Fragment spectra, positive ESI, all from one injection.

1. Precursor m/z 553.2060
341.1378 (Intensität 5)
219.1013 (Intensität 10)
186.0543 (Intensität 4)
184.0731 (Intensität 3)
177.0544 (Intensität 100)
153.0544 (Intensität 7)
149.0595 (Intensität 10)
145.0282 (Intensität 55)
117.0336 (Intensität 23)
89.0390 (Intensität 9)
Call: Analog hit: 4-(acetyloxy)-2,3-bis[(4-hydroxy-3-methoxyphenyl)methyl]butyl (2E)-3-(4-hydroxy-3-methoxyphenyl)prop-2-enoate | COc1cc(C=CC(=O)OCC(Cc2ccc(O)c(OC)c2)C(COC(C)=O)Cc2ccc(O)c(OC)c2)ccc1O | [M+H]+ | delta -28.0313 | -C2H4. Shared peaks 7, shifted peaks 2. Formula C30H32O10, [M+H]+. The scaffold is a hypothesis. Collision energy 27.5.
Peaks:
- 177.0544: C10H9O3+
- 149.0595: C9H9O2+
- 145.0282: C9H5O2+
- 117.0336: C8H5O+
- 89.0390: C7H5+

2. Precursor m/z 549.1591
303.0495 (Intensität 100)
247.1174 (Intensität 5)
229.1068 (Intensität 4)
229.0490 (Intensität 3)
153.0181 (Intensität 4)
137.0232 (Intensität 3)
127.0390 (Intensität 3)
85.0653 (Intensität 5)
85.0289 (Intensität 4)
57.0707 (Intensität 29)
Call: C26H29O13+; most likely C26H28O13 as [M+H]+. No structure assigned. Class: Flavonoids. Collision energy 27.5.
Peaks:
- 303.0495: C15H11O7+
- 247.1174: C11H19O6+
- 229.1068: C11H17O5+
- 85.0653: C5H9O+
- 85.0289: C4H5O2+
- 57.0707: C4H9+

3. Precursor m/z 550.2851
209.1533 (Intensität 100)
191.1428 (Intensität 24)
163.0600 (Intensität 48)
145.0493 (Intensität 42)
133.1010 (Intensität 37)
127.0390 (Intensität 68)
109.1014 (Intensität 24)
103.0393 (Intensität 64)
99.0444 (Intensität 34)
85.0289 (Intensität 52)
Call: C25H44NO12+; most likely C25H40O12 as [M+NH4]+. No structure assigned. Collision energy 27.5.
Peaks:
- 209.1533: C13H21O2+
- 191.1428: C13H19O+
- 163.0600: C6H11O5+
- 145.0493: C6H9O4+
- 133.1010: C10H13+
- 127.0390: C6H7O3+
- 109.1014: C8H13+
- 103.0393: C4H7O3+
- 99.0444: C5H7O2+
- 85.0289: C4H5O2+

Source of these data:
Organism listed for the study: Houttuynia cordata
Acquired on: Q Exactive
Title: Reference metabolome of Houttuynia cordata, several tissues, redundant spectra removed
